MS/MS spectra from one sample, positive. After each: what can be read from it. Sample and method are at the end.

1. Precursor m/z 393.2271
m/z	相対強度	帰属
107.0853	6.8	C8H11+
133.1011	7.5
135.1168	11.3	C10H15+
161.0961	6.2	C11H13O+
179.1067	28.4	C11H15O2+
197.1172	100.0	C11H17O3+
Call: The ion is C22H33O6+. Confidence 1.00. Retention 297 s.

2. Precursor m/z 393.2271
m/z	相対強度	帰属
107.0853	6.0	C8H11+
133.1009	7.0
135.1164	11.5	C10H15+
161.0958	6.1	C11H13O+
179.1062	27.1	C11H15O2+
197.1168	100.0	C11H17O3+
Call: The ion is C22H33O6+. Confidence 1.00. Retention 321 s.

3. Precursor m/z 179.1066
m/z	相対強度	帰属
79.0542	6.0	C6H7+
91.0540	25.8	C7H7+
93.0695	9.5	C7H9+
105.0697	30.5	C8H9+
107.0851	16.5	C8H11+
117.0693	3.8	C9H9+
119.0850	6.3	C9H11+
121.0642	3.3	C8H9O+
133.1012	31.6
161.0964	12.3	C11H13O+
179.1063	100.0	C11H15O2+ (precursor)
Call: The ion is C11H15O2+. Confidence 1.00. Co-elutes with scan 2, which gives this ion as a fragment: possibly formed in the source. Retention 322 s.

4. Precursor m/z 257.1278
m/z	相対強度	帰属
92.0489	4.8	C6H6N+
119.0845	2.9	C9H11+
122.0598	4.4	C7H8NO+
134.0605	3.8	C8H8NO+
164.0710	8.4	C9H10NO2+
169.0884	7.9
184.0750	5.6	C12H10NO+
186.1152	9.9	C12H14N2+•
199.0871	11.2	C12H11N2O+
213.1027	13.1	C13H13N2O+
228.0889	14.3	C13H12N2O2+•
229.1338	23.0	C14H17N2O+
242.1041	15.7	C14H14N2O2+•
257.1282	100.0	C15H17N2O2+ (precursor)
Call: The ion is C15H17N2O2+. Confidence 0.99. Retention 454 s.

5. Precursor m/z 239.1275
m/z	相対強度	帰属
79.0536	4.8	C6H7+
91.0537	24.6	C7H7+
105.0695	37.9	C8H9+
121.0641	8.3	C8H9O+
133.1008	63.8
135.1168	20.1	C10H15+
179.1063	100.0	C11H15O2+
239.1278	14.1	C13H19O4+ (precursor)
Call: Likely formula C13H18O4 ([M+H]+, ion C13H19O4+). Confidence 0.81. Retention 477 s.

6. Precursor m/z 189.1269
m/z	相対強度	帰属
91.0537	15.8	C7H7+
105.0696	16.2	C8H9+
117.0689	6.8	C9H9+
119.0850	16.4	C9H11+
131.0850	15.5
141.0694	11.7	C11H9+
143.0846	5.0	C11H11+
145.1010	15.0
147.1165	29.8
156.0933	14.3	C12H12+•
159.0806	15.9	C11H11O+
160.0855	3.8
171.1171	12.4
174.1034	6.2	C12H14O+•
189.1270	100.0	C13H17O+ (precursor)
Call: The ion is C13H17O+. Confidence 1.00. Retention 485 s.

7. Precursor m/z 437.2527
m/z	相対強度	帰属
81.0693	27.4	C6H9+
93.0697	23.2	C7H9+
95.0851	15.4	C7H11+
105.0695	24.7	C8H9+
107.0849	26.0	C8H11+
109.1007	100.0	C8H13+
119.0850	22.3	C9H11+
121.1012	22.0
131.0852	19.1
133.1007	22.9
143.0851	19.6	C11H11+
145.1011	24.9
147.1164	13.2
157.1011	19.1
159.1163	16.7
281.1889	15.6
299.2000	21.7	C20H27O2+
437.2525	17.0	C24H37O7+ (precursor)
Call: Likely formula C24H36O7 ([M+H]+, ion C24H37O7+). Confidence 0.93. Retention 510 s.

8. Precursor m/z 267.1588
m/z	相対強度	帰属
81.0691	19.5	C6H9+
109.0652	12.6	C7H9O+
111.0433	9.0	C6H7O2+
125.0603	4.7	C7H9O2+
133.1010	4.6
137.0594	100.0	C8H9O2+
145.1011	7.7
157.1005	5.1
169.1002	7.0
185.1327	8.0
203.1426	5.6	C14H19O+
221.1543	6.6
249.1482	79.3	C15H21O3+
Call: The ion is C15H23O4+. Confidence 1.00. Retention 514 s.

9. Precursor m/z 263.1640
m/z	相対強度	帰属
91.0539	9.9	C7H7+
105.0697	11.5	C8H9+
107.0851	5.7	C8H11+
119.0855	13.4	C9H11+
121.0641	3.5	C8H9O+
131.0852	4.2
133.1008	10.3
135.0803	10.4	C9H11O+
143.0847	4.7	C11H11+
145.1009	3.0
147.0804	9.8	C10H11O+
157.1016	3.2
161.0962	8.1	C11H13O+
163.0759	3.1	C10H11O2+
189.0911	4.2	C12H13O2+
203.1426	4.4	C14H19O+
207.1017	5.4	C12H15O3+
263.1639	100.0	C16H23O3+ (precursor)
Call: The ion is C16H23O3+. Confidence 1.00. Retention 520 s.
Candidates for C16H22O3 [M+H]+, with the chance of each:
0.07 C=C(C)C1CCC(C(=O)OC)=C2C(=O)CC(C)C2C1
0.06 C=C(C)CC1(C(=O)OC)C(=C)C2CC(C1=O)C2(C)C
0.87 not listed

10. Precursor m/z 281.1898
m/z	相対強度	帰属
91.0535	10.9	C7H7+
105.0693	19.5	C8H9+
131.0859	11.3
143.0847	13.3	C11H11+
145.1006	15.7
155.0854	18.6	C12H11+
157.1016	13.4
169.1006	24.1
171.1162	11.0
181.1015	11.5	C14H13+
183.1161	11.3
195.1174	12.7	C15H15+
197.1321	17.2	C15H17+
221.1330	10.5	C17H17+
225.1280	13.3	C16H17O+
239.1427	10.3	C17H19O+
263.1794	11.8	C20H23+
281.1901	100.0	C20H25O+ (precursor)
Call: The ion is C20H25O+. Confidence 0.94. Retention 539 s.

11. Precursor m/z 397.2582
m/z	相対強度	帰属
81.0695	32.4	C6H9+
93.0694	25.5	C7H9+
95.0849	22.4	C7H11+
105.0695	27.9	C8H9+
107.0849	30.5	C8H11+
109.1007	100.0	C8H13+
119.0850	29.9	C9H11+
121.1010	28.5
131.0853	21.1
133.1008	22.8
135.1167	21.9	C10H15+
145.1009	37.9
157.1008	32.6
159.1166	23.3
199.1473	20.1	C15H19+
265.1954	20.9	C20H25+
283.2055	50.0	C20H27O+
301.2159	61.8	C20H29O2+
Call: Likely formula C22H36O6 ([M+H]+, ion C22H37O6+). Confidence 0.73. Retention 543 s.

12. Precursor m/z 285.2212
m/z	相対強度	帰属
91.0541	16.8	C7H7+
105.0692	32.4	C8H9+
119.0855	26.5	C9H11+
127.1117	17.0	C8H15O+
131.0853	20.5
143.0850	15.8	C11H11+
145.1013	55.2
147.1165	15.0
157.1011	49.4
159.1168	34.3
169.1009	16.3
171.1169	24.5
183.1166	17.1
185.1322	18.7
199.1486	32.3	C15H19+
267.2118	18.9
283.2060	27.5
285.2211	100.0	C20H29O+ (precursor)
Call: The ion is C20H29O+. Confidence 1.00. Retention 554 s.

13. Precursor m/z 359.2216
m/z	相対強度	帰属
105.0696	21.5	C8H9+
119.0854	18.7	C9H11+
143.0849	24.6	C11H11+
145.1008	19.9
155.0860	19.3	C12H11+
157.1020	21.0
159.1165	23.2
169.1009	22.9
171.1172	22.5
181.1008	17.2	C14H13+
187.1120	17.6	C13H15O+
197.1327	59.9	C15H17+
199.1115	25.7	C14H15O+
215.1433	17.7	C15H19O+
239.1426	33.7	C17H19O+
281.1905	22.8	C20H25O+
299.2002	27.5	C20H27O2+
359.2216	100.0	C22H31O4+ (precursor)
Call: The ion is C22H31O4+. Confidence 1.00. Retention 555 s.

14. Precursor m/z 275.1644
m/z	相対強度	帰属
79.0537	5.4	C6H7+
91.0541	11.4	C7H7+
105.0696	13.7	C8H9+
119.0853	11.1	C9H11+
131.0853	11.0
145.1009	16.9
159.0802	18.1	C11H11O+
169.1010	5.3
173.0968	5.8
182.1085	8.5
197.1325	8.8	C15H17+
215.1427	100.0	C15H19O+
275.1637	13.3	C17H23O3+ (precursor)
Call: The ion is C17H23O3+. Confidence 1.00. Retention 557 s.

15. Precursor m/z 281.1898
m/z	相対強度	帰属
91.0540	15.3	C7H7+
105.0697	20.0	C8H9+
119.0853	17.6	C9H11+
131.0854	33.9
143.0855	25.5	C11H11+
145.1006	18.9
155.0856	20.4	C12H11+
157.1011	20.7
169.1007	24.0
181.1017	16.8	C14H13+
183.1166	19.4
195.1169	16.4	C15H15+
197.1322	20.7	C15H17+
207.1167	14.1	C16H15+
209.1331	13.9
223.1478	13.1	C17H19+
263.1788	23.2	C20H23+
281.1895	100.0	C20H25O+ (precursor)
Call: The ion is C20H25O+. Confidence 1.00. Retention 566 s.

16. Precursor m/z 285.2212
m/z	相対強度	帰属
81.0697	23.8	C6H9+
93.0695	26.3	C7H9+
105.0694	41.8	C8H9+
107.0854	32.6	C8H11+
109.1010	25.9	C8H13+
119.0853	37.1	C9H11+
121.1011	19.6
131.0855	33.9
133.1007	26.8
143.0851	26.8	C11H11+
145.1010	44.1
157.1008	37.9
159.1166	33.4
169.1010	20.2
171.1166	21.1
267.2105	35.1	C20H27+
283.2057	38.5
285.2212	100.0	C20H29O+ (precursor)
Call: The ion is C20H29O+. Confidence 1.00. Retention 579 s.

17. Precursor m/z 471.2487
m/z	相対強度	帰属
109.1012	14.6	C8H13+
186.0913	30.2	C12H12NO+
195.1173	14.9	C15H15+
198.0914	14.0	C13H12NO+
238.0867	16.7	C15H12NO2+
240.1384	30.4	C16H18NO+
252.1387	12.3	C17H18NO+
264.1395	17.3
279.1742	14.5	C20H23O+
292.1338	20.8	C19H18NO2+
296.2017	25.7	C20H26NO+
306.1855	35.1	C21H24NO+
320.2014	13.9	C22H26NO+
366.2072	20.7	C23H28NO3+
394.2019	56.0	C24H28NO4+
411.2282	20.5	C24H31N2O4+
454.2227	97.4	C26H32NO6+
471.2490	100.0	C26H35N2O6+ (precursor)
Call: Ion formula probably C26H35N2O6+. Confidence 0.83. Retention 584 s.

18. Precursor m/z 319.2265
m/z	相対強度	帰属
91.0541	7.5	C7H7+
93.0697	14.2	C7H9+
105.0697	8.5	C8H9+
107.0853	33.8	C8H11+
109.1010	6.1	C8H13+
119.0854	11.9	C9H11+
121.1010	6.6
133.1014	6.8
135.1168	57.5	C10H15+
145.1013	7.4
147.1171	5.2
151.1116	7.5	C10H15O+
157.1015	5.4
163.1122	8.7	C11H15O+
171.1169	5.1
283.2063	10.5	C20H27O+
301.2168	19.6	C20H29O2+
319.2271	100.0	C20H31O3+ (precursor)
Call: The ion is C20H31O3+. Confidence 1.00. Retention 598 s.

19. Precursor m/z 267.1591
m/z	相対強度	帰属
81.0692	19.5	C6H9+
91.0536	5.1	C7H7+
105.0695	8.6	C8H9+
109.0643	13.5	C7H9O+
111.0438	5.9	C6H7O2+
119.0850	7.6	C9H11+
125.0595	4.7	C7H9O2+
133.1007	4.9
137.0589	100.0	C8H9O2+
143.0846	4.9	C11H11+
145.1003	5.1
157.1005	6.4
175.1469	4.3	C13H19+
185.1316	5.6
203.1420	6.1	C14H19O+
221.1528	9.9	C14H21O2+
249.1480	71.3	C15H21O3+
265.1934	7.9
Call: The ion is C15H23O4+. Confidence 1.00. Retention 608 s.

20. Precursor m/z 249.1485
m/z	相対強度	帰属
79.0535	9.2	C6H7+
81.0695	23.4	C6H9+
91.0537	5.1	C7H7+
95.0851	3.7
105.0694	4.1	C8H9+
107.0852	8.5	C8H11+
109.0645	15.2	C7H9O+
111.0437	7.7	C6H7O2+
119.0853	4.2	C9H11+
125.0595	4.5	C7H9O2+
137.0594	100.0	C8H9O2+
151.0749	4.6	C9H11O2+
175.1483	2.8
185.1318	4.3
203.1427	6.0	C14H19O+
213.1275	3.8
221.1530	3.7
249.1485	13.8	C15H21O3+ (precursor)
Call: The ion is C15H21O3+. Confidence 1.00. May be an in-source fragment of scan 19. Retention 609 s.

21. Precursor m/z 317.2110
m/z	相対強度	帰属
81.0698	13.5	C6H9+
91.0539	15.9	C7H7+
93.0696	16.2	C7H9+
95.0850	13.3	C7H11+
105.0699	19.2	C8H9+
107.0857	14.9	C8H11+
109.1011	13.7	C8H13+
119.0854	19.5	C9H11+
131.0855	16.5
133.1015	14.4
143.0854	13.6	C11H11+
145.1010	17.8
157.1014	14.0
171.1166	13.4
179.1068	12.8	C11H15O2+
299.2012	43.6	C20H27O2+
315.1952	12.3
317.2113	100.0	C20H29O3+ (precursor)
Call: The ion is C20H29O3+. Confidence 1.00. Retention 612 s.

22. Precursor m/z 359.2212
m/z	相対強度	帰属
81.0695	37.1	C6H9+
91.0538	49.9	C7H7+
93.0695	46.9	C7H9+
105.0694	90.9	C8H9+
107.0853	39.8	C8H11+
109.1009	52.4	C8H13+
119.0854	54.6	C9H11+
121.1011	30.4
131.0853	45.0
133.1012	45.4
143.0852	45.9	C11H11+
145.1007	74.1
157.1008	44.8
169.1011	29.9
171.1166	29.1
243.1378	42.6	C16H19O2+
299.2005	100.0	C20H27O2+
359.2217	49.6	C22H31O4+ (precursor)
Call: The ion is C22H31O4+. Confidence 1.00. Retention 620 s.

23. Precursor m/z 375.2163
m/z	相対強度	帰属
81.0692	20.1	C6H9+
91.0539	25.9	C7H7+
105.0695	36.7	C8H9+
107.0853	28.0	C8H11+
109.1008	29.8	C8H13+
119.0851	59.1	C9H11+
131.0850	33.3
133.1006	25.9
143.0851	23.1	C11H11+
145.1012	27.1
155.0852	20.2	C12H11+
157.1009	23.7
169.1009	21.2
195.1171	19.7	C15H15+
269.1894	24.2	C19H25O+
297.1843	48.8	C20H25O2+
315.1945	39.9	C20H27O3+
375.2161	100.0	C22H31O5+ (precursor)
Call: The ion is C22H31O5+. Confidence 1.00. Retention 621 s.

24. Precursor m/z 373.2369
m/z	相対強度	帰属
95.0489	100.0	C6H7O+
105.0696	51.9	C8H9+
107.0854	27.6	C8H11+
119.0853	37.8	C9H11+
131.0853	32.0
143.0853	41.4	C11H11+
145.1011	33.0
155.0857	33.0	C12H11+
157.1012	40.9
169.1013	42.1
171.1170	32.8
183.1171	42.7
195.1178	26.5
197.1329	42.6	C15H17+
253.1948	41.3	C19H25+
281.1902	42.7	C20H25O+
313.2164	94.6	C21H29O2+
373.2376	31.7	C23H33O4+ (precursor)
Call: The ion is C23H33O4+. Confidence 1.00. Retention 624 s.

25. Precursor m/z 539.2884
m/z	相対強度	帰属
69.0330	2.9	C4H5O+
73.0278	4.8	C3H5O2+
85.0279	5.4	C4H5O2+
95.0853	8.7	C7H11+
109.0279	17.8	C6H5O2+
111.0436	15.4	C6H7O2+
132.9953	12.1	C4H5O3S+
151.0053	2.7	C4H7O4S+
191.0013	7.8	C6H7O5S+
239.2370	20.2	C16H31O+
313.2741	6.8	C19H37O3+
539.2874	100.0	C25H47O10S+ (precursor)
Call: The ion is C25H47O10S+. This ion alone may not settle the call. Confidence 0.93. Retention 630 s.

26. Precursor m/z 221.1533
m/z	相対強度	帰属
81.0698	4.4	C6H9+
105.0695	7.9	C8H9+
109.0651	7.5	C7H9O+
119.0848	8.2	C9H11+
123.0801	9.5	C8H11O+
133.1017	12.1
161.1322	16.2	C12H17+
165.0693	5.2
179.0851	4.0
191.0852	8.8
221.1533	100.0	C14H21O2+ (precursor)
Call: The ion is C14H21O2+. Confidence 0.99. Retention 636 s.
Candidates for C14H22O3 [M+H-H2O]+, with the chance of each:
0.26 CC(=O)OCC12COCC(C(C)=CC1C)C2C
0.74 not listed

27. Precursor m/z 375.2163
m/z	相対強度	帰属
93.0698	64.0	C7H9+
105.0697	100.0	C8H9+
109.1009	64.7	C8H13+
119.0852	81.1	C9H11+
131.0857	91.8
133.1011	60.3
143.0854	73.7	C11H11+
145.1009	81.2
155.0852	61.8	C12H11+
157.1009	84.8
159.1175	62.2
169.1016	62.4
171.1171	63.5
183.1164	75.2
197.1330	73.7	C15H17+
281.1910	77.4
297.1857	74.6	C20H25O2+
315.1967	94.1
Call: The ion is C22H31O5+. Confidence 1.00. Retention 641 s.

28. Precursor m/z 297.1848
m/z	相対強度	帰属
91.0544	23.2	C7H7+
105.0699	26.6	C8H9+
119.0855	19.1	C9H11+
129.0701	14.3	C10H9+
131.0855	21.6
143.0857	22.5	C11H11+
145.1011	23.2
155.0860	21.0	C12H11+
157.1012	21.4
159.1171	14.0
169.1014	23.9
171.1171	15.7
181.1012	17.9	C14H13+
183.1175	19.0
195.1164	17.5	C15H15+
197.1326	16.9	C15H17+
209.1322	15.1	C16H17+
297.1856	100.0	C20H25O2+ (precursor)
Call: The ion is C20H25O2+. Confidence 1.00. Possibly an in-source product of scan 27. Retention 642 s.

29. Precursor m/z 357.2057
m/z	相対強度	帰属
91.0537	27.6	C7H7+
105.0696	48.5	C8H9+
107.0850	28.9	C8H11+
119.0850	44.0	C9H11+
131.0854	35.1
143.0853	66.5	C11H11+
145.1009	37.6
155.0854	39.8	C12H11+
157.1012	39.9
169.1013	38.3
171.0802	65.2	C12H11O+
181.1009	28.0	C14H13+
183.1168	32.3
195.1164	32.2	C15H15+
239.1430	62.5	C17H19O+
297.1847	100.0	C20H25O2+
299.2007	38.4	C20H27O2+
357.2049	47.9	C22H29O4+ (precursor)
Call: The ion is C22H29O4+. Confidence 0.99. Retention 643 s.

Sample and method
Source: Dictyota menstrualis
MS platform: impact II
Preparation in this study: Organic extracts (MeOH; BuOH and EtOAc fractions of Dichothrix) analyzed by LC-MS/MS on a Bruker impact II.
Title: Sea Urchin Feeding studies
Accession: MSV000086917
